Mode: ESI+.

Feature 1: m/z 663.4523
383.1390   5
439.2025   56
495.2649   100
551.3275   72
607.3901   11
[M+H]+ of Tris(2,4-di-tert-butylphenyl)phosphate (C42H63O4P); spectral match. CC(C)(C)c1ccc(OP(=O)(Oc2ccc(C(C)(C)C)cc2C(C)(C)C)Oc2ccc(C(C)(C)C)cc2C(C)(C)C)c(C(C)(C)C)c1 Isomers are not excluded. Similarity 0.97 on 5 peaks. Eluted at 34.7 min.

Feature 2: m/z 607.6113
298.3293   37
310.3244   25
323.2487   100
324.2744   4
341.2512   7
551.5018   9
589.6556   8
No annotation. Eluted at 30.8 min.

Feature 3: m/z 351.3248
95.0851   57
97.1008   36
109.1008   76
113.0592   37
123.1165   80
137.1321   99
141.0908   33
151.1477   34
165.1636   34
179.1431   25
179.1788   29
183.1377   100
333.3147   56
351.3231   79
Ion formula C23H43O2+; adduct and structure open. (p = 0.98). Eluted at 33.6 min.

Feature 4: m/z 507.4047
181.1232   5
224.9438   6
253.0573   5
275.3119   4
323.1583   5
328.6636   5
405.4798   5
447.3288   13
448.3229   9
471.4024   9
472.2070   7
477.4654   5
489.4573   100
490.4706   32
No annotation. Eluted at 44.7 min.

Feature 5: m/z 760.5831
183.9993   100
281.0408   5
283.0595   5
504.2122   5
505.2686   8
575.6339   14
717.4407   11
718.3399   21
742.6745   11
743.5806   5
Ion formula C42H83NO8P+; adduct and structure open. Class: Glycerophospholipids. (p = 0.97). Eluted at 44.3 min.

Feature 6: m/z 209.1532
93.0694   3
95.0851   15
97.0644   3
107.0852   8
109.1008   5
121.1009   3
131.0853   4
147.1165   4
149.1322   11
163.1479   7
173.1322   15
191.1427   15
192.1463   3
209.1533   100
Ion formula C13H21O2+; adduct and structure open. (p = 1.00). Eluted at 26.1 min.

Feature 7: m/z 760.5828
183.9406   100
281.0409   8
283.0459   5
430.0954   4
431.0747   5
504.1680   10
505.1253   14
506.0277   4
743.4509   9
Ion formula C42H83NO8P+; adduct and structure open. (p = 0.91). Eluted at 35.8 min.

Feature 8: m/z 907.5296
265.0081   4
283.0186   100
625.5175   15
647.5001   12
C47H81NaO13P+; most likely C47H81O13P as [M+Na]+. No structure assigned. Class: Glycerophospholipids. (p = 0.98). Eluted at 45.1 min.

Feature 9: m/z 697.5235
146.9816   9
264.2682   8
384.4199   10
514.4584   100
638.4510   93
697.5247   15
Lipid SM 32:1;O2 (C37H75N2O6P, [M+Na]+); chains and positions are not fixed. (p = 0.97). Eluted at 44.8 min.

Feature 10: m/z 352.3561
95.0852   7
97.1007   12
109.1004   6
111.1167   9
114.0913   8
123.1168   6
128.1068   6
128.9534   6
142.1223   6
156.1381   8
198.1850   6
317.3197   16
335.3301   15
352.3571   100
C23H46NO+; most likely C23H45NO as [M+H]+. No structure assigned. (p = 0.97). Eluted at 38.5 min.

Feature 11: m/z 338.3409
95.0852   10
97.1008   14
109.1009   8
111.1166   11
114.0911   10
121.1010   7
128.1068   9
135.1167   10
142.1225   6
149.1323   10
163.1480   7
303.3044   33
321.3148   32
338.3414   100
FA 22:1 amide, C22H43NO, [M+H]+ (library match). Compound class: fatty acid amide. Eluted at 38.1 min.

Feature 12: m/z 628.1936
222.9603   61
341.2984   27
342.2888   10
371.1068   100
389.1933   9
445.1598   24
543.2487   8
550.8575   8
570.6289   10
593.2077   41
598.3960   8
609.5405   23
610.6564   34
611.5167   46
Unassigned. Eluted at 30.0 min.

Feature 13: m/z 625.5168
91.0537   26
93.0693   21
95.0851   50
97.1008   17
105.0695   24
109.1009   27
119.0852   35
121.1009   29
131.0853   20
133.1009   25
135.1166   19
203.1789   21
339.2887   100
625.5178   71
C41H69O4+; most likely C41H70O5 as [M+H-H2O]+. No structure assigned. Class: Glycerolipids. (p = 0.98). Eluted at 45.3 min.

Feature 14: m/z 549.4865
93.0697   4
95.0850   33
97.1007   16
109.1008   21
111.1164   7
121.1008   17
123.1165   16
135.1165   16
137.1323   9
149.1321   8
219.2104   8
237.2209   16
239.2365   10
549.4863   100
Ion formula C35H65O4+; adduct and structure open. (p = 0.99). Eluted at 42.6 min.

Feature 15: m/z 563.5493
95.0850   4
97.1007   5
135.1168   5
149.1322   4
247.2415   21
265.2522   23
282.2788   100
Ion formula C36H71N2O2+; adduct and structure open. Class: Fatty Acyls. (p = 1.00). Eluted at 25.3 min.

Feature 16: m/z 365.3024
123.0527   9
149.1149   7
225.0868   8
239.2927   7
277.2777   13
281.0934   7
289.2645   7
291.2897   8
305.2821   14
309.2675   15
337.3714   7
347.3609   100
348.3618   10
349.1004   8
Not annotated. Eluted at 34.5 min.

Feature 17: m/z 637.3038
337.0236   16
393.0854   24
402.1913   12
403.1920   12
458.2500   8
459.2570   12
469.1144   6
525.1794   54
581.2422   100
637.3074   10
No annotation. Eluted at 40.8 min.

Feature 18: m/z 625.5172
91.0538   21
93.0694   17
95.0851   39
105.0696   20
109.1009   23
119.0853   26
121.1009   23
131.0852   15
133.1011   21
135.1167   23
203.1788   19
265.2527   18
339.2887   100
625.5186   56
C41H69O4+; most likely C41H70O5 as [M+H-H2O]+. No structure assigned. Class: Glycerolipids. (p = 0.98). Eluted at 44.2 min.

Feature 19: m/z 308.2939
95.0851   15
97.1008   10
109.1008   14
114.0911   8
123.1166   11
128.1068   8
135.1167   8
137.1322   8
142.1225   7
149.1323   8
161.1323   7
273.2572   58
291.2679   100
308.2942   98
Ion formula C20H38NO+; adduct and structure open. (p = 0.99). Eluted at 26.6 min.

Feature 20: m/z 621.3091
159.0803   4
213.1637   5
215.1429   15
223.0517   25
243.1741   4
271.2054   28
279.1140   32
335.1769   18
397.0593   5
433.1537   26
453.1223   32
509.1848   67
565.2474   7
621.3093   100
C33H51O7P2+; most likely C33H50O7P2 as [M+H]+. No structure assigned. (p = 0.96). Eluted at 37.4 min.
Ranked candidates for C33H50O7P2 [M+H]+: CC(C)(C)c1ccc(OP2OCC3(CO2)COP(=O)(Oc2ccc(C(C)(C)C)cc2C(C)(C)C)OC3)c(C(C)(C)C)c1 (0.30); CC(C)(C)c1ccc(OP2(=O)OCC3(CO2)COP(=O)(c2ccc(C(C)(C)C)cc2C(C)(C)C)OC3)c(C(C)(C)C)c1 (in silico) (0.04); none of these (0.66)

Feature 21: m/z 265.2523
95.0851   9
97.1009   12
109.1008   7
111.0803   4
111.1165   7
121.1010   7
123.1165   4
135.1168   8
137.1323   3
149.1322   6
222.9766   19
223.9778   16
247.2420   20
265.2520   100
Ion formula C18H33O+; adduct and structure open. (p = 1.00). Eluted at 32.4 min.

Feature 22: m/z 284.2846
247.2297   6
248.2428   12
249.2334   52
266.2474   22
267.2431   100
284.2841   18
Unknown. Eluted at 25.3 min.

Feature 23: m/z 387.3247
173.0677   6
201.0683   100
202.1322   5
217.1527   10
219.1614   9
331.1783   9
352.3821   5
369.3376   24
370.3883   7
Unassigned. Eluted at 40.0 min.

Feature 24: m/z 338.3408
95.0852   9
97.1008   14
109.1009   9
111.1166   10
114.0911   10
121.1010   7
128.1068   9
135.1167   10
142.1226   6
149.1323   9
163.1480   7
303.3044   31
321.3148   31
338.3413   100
[M+H]+ of FA 22:1 amide, C22H43NO; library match, given at the level the spectrum supports. Double-bond position and branching are not determined. Eluted at 39.3 min.

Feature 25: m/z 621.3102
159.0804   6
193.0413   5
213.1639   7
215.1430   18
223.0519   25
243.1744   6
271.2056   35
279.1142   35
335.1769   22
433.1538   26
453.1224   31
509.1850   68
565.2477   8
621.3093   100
C33H51O7P2+; most likely C33H50O7P2 as [M+H]+. No structure assigned. Class: Benzene and substituted derivatives. (p = 0.96). Eluted at 36.4 min.
Ranked candidates for C33H50O7P2 [M+H]+: CC(C)(C)c1ccc(OP2OCC3(CO2)COP(=O)(Oc2ccc(C(C)(C)C)cc2C(C)(C)C)OC3)c(C(C)(C)C)c1 (0.30); CC(C)(C)c1ccc(OP2(=O)OCC3(CO2)COP(=O)(c2ccc(C(C)(C)C)cc2C(C)(C)C)OC3)c(C(C)(C)C)c1 (in silico) (0.04); none of these (0.66)

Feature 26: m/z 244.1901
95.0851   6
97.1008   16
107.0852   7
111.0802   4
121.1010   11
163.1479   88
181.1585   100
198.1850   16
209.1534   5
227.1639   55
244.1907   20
Ion formula C13H26NO3+; adduct and structure open. (p = 1.00). Eluted at 27.6 min.

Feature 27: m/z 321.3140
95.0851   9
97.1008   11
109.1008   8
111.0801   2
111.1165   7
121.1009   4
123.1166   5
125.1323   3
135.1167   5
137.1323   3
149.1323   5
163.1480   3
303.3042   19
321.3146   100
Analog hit: Lactobacillic acid | CCCCCCC1CC1CCCCCCCCCC(=O)O | [M+H-H2O]+ | delta +42.0470 | +C3H6. Ion formula C22H41O+. Eluted at 37.3 min.

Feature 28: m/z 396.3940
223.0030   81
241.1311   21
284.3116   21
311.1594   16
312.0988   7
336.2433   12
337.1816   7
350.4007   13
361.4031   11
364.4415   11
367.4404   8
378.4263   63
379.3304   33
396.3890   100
Unknown. Eluted at 37.5 min.

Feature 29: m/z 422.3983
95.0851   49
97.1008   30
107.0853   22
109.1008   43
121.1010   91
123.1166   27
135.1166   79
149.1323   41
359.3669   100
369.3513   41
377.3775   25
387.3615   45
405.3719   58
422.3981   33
Best ion formula, uncertain: C27H52NO2+. (p = 0.89). Eluted at 41.3 min.

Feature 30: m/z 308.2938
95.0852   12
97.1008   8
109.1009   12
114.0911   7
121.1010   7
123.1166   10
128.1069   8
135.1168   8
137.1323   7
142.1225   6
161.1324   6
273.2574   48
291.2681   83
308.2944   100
Ion formula C20H38NO+; adduct and structure open. (p = 0.99). Eluted at 25.6 min.

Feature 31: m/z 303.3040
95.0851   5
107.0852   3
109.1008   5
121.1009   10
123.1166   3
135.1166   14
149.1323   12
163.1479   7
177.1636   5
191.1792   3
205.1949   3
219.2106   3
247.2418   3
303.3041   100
Ion formula C22H39+; adduct and structure open. (p = 1.00). Eluted at 37.6 min.

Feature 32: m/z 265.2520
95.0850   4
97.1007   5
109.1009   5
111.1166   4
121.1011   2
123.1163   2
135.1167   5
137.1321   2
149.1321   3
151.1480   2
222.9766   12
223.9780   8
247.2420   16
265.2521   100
Ion formula C18H33O+; adduct and structure open. (p = 1.00). Eluted at 34.4 min.

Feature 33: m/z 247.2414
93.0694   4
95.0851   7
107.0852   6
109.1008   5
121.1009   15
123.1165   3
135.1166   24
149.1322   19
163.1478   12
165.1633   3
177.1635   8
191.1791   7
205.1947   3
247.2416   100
Ion formula C18H31+; adduct and structure open. (p = 1.00). Eluted at 25.3 min.

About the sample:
Organism: Homo sapiens
MS platform: LTQ Orbitrap Velos
Time: 24 hours
Material: Calu-3 2B4 cells
Treatment: MERS-CoV delta4b mutant infection
Method: lipidomics, positive mode
Study: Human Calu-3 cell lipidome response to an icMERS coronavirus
